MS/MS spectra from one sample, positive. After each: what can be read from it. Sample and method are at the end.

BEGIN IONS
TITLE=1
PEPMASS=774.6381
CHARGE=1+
184.0728 281 C5H15NO4P+
337.2737 26 C21H37O3+
420.3233 13
576.5718 31 C38H74NO2+
615.5719 12 C41H75O3+
617.5087 234
633.5782 14 C41H77O4+
653.5752 12
756.5818 101
774.6359 999 C44H89NO7P+ (precursor)
END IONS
[M+H]+ of PC O-36:1, C44H88NO7P (rule-based lipid annotation). Only the total of carbons and double bonds is known. RT 483 s.

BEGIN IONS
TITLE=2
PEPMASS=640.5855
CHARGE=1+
339.2897 150 C21H39O3+
341.3051 167 C21H41O3+
605.5505 999 C39H73O4+
640.5873 131 C39H78NO5+ (precursor)
END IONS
Ion C39H78NO5+, likely [M+NH4]+ of C39H74O5; structure open. (p = 1.00). RT 513 s.

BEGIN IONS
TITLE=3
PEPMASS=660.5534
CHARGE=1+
287.2368 49 C20H31O+
337.2732 521 C21H37O3+
339.2888 835 C21H39O3+
601.5179 999 C39H69O4+
619.5257 180 C39H71O5+
625.5172 245 C41H69O4+
636.5532 486
643.5258 156 C41H71O5+
660.5557 251 C41H74NO5+ (precursor)
END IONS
Composition C41H74NO5+; not identified further. Class: Glycerolipids. (p = 1.00). RT 462 s.

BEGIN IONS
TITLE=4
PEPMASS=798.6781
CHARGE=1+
184.0722 261
250.2522 55 C17H32N+
262.2517 55 C18H32N+
264.2673 322 C18H34N+
391.2816 82 C24H39O4+
600.6085 100 C41H78NO+
603.5330 80
618.6159 492 C41H80NO2+
628.5977 397
636.6248 81 C41H82NO3+
643.5237 726
646.5411 41
646.6096 84 C42H80NO3+
704.5765 112
704.6614 88
780.6683 999 C47H90NO7+
END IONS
Lipid: HexCer 18:1;O2/23:0 (C47H91NO8, [M+H]+). Double-bond positions are not determined. RT 492 s.

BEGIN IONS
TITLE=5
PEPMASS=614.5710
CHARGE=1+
313.2728 320 C19H37O3+
327.2876 46 C20H39O3+
341.3042 348 C21H41O3+
579.5324 999 C37H71O4+
614.5690 202 C37H76NO5+ (precursor)
END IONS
Lipid: DG 16:0_18:0 (C37H72O5, [M+NH4]+). Branching and the place of the chain on the backbone are not determined. RT 506 s.

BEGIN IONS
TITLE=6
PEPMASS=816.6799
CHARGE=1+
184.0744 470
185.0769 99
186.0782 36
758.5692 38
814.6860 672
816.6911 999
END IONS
ether phosphatidylcholine; PC O-39:1; C47H94NO7P; [M+H]+. RT 479 s.

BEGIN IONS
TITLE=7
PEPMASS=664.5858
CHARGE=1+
216.9772 51
337.2726 87 C21H37O3+
339.2900 200 C21H39O3+
341.2982 48
365.3009 120
367.3204 116 C23H43O3+
449.2766 71
449.3347 265
608.3963 57
629.5439 999
646.6072 151
647.5465 170
664.5833 574 C41H78NO5+ (precursor)
END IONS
Fragments are those of a diacylglycerol. Mass fits DG 38:3, C41H74O5, as [M+NH4]+. Only the total of carbons and double bonds is known. RT 498 s.

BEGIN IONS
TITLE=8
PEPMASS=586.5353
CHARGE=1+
313.2749 587 C19H37O3+
551.5021 999 C35H67O4+
569.5150 41 C35H69O5+
586.5361 117 C35H72NO5+ (precursor)
END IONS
Ion C35H72NO5+, likely [M+NH4]+ of C35H68O5; structure open. (p = 0.99). RT 477 s.

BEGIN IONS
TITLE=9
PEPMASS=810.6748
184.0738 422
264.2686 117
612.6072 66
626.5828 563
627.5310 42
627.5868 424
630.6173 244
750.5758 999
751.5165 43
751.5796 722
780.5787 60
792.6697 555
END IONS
Unknown. RT 478 s.

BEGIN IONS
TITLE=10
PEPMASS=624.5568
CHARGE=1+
301.1360 60
325.2767 188 C23H35N+•
327.2875 163 C20H39O3+
337.2730 208 C21H37O3+
339.2873 136 C21H39O3+
413.2656 565
478.3938 67
589.5175 999 C38H69O4+
607.5408 86
624.5531 333 C38H74NO5+ (precursor)
END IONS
Fragments are those of a diacylglycerol. Mass fits DG 35:2, C38H70O5, as [M+NH4]+. RT 472 s.

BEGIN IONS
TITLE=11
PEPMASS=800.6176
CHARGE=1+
184.0728 320 C5H15NO4P+
185.0762 24
787.6053 336
800.6145 999 C45H87NO8P+ (precursor)
END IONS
Best ion formula, uncertain: C45H87NO8P+. (p = 0.81). RT 448 s.

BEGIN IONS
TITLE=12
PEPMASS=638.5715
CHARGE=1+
339.2888 862 C21H39O3+
603.5322 999 C39H71O4+
621.5424 66 C39H73O5+
638.5696 380 C39H76NO5+ (precursor)
END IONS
Ion C39H76NO5+, likely [M+NH4]+ of C39H72O5; structure open. (p = 1.00). RT 486 s.

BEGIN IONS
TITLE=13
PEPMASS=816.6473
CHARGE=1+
184.0729 999 C5H15NO4P+
185.0757 151
186.0769 63
313.2729 57 C19H37O3+
339.2882 65 C21H39O3+
355.0676 60
359.0283 127
429.0854 172
577.5159 658 C37H69O4+
612.5538 83 C37H74NO5+
666.5997 78 C41H80NO5+
679.5941 71 C39H84O6P+
684.1999 676
758.5656 74 C42H81NO8P+
END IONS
[M+H]+ of PC 38:1, C46H90NO8P (rule-based lipid annotation). Sum composition; the individual chains are not resolved. RT 488 s.

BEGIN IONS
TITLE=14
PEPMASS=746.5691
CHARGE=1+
184.0733 406 C5H15NO4P+
605.5494 999 C39H73O4+
END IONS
Composition C41H81NO8P+; not identified further. Class: Glycerophospholipids. (p = 0.94). RT 450 s.

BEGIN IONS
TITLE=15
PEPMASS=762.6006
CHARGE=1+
124.9995 15 C2H6O4P+
184.0728 322 C5H15NO4P+
184.9604 15
510.3529 13 C25H53NO7P+
579.5325 51 C37H71O4+
720.5551 20 C39H79NO8P+
756.5721 14
760.1572 44
762.5962 999 C42H85NO8P+ (precursor)
END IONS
[M+H]+ of PC 34:0, C42H84NO8P (rule-based lipid annotation). RT 447 s.

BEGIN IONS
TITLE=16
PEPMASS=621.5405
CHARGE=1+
262.2522 48
419.3506 175 C27H47O3+
475.4123 218 C31H55O3+
548.4999 122
603.5306 999 C39H71O4+
603.5863 127
END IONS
Ion C39H73O5+, likely [M+H]+ of C39H72O5; structure open. (p = 0.97). RT 490 s.

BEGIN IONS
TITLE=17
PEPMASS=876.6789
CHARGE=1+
184.0734 127 C5H15NO4P+
640.5989 11
764.5895 25 C45H83NO6P+
801.6793 50
823.6641 102
859.6387 7
859.7291 10
873.8776 6
876.6818 999 C52H95NO7P+ (precursor)
END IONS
Lipid: PC O-44:6 (C52H94NO7P, [M+H]+). Only the total of carbons and double bonds is known. RT 497 s.

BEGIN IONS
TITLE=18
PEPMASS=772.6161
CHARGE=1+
184.0732 343 C5H15NO4P+
185.0760 44
764.6055 659
772.6167 999 C44H87NO7P+ (precursor)
END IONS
ether phosphatidylcholine; PC O-36:2; C44H86NO7P; [M+H]+. RT 447 s.

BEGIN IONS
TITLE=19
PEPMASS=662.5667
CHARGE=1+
263.2336 40
289.2478 44
325.2736 135 C20H37O3+
327.2868 161 C20H39O3+
337.2715 209 C21H37O3+
339.2873 406 C21H39O3+
363.2881 173 C23H39O3+
365.3036 82 C23H41O3+
413.2651 323
589.5155 999 C38H69O4+
624.5462 174
624.5678 86
627.5306 502 C41H71O4+
644.5934 60
645.5455 290 C41H73O5+
662.5651 277 C41H76NO5+ (precursor)
END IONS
diacylglycerol; DG 38:4; C41H72O5; [M+NH4]+. Sum composition; the individual chains are not resolved. RT 473 s.

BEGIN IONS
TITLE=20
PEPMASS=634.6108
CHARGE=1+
149.0594 99 C9H9O2+
167.0694 43 C9H11O3+
250.2523 102 C17H32N+
262.2526 490 C18H32N+
280.2630 67 C18H34NO+
413.2646 55
419.3503 595
475.4136 787
531.4752 77
548.5017 505 C35H66NO3+
598.5908 101 C41H76NO+
616.6011 999 C41H78NO2+
634.6107 254 C41H80NO3+ (precursor)
END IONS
Composition C41H80NO3+; not identified further. (p = 0.99). RT 502 s.

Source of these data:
This injection: run type: pooled QC
Dataset: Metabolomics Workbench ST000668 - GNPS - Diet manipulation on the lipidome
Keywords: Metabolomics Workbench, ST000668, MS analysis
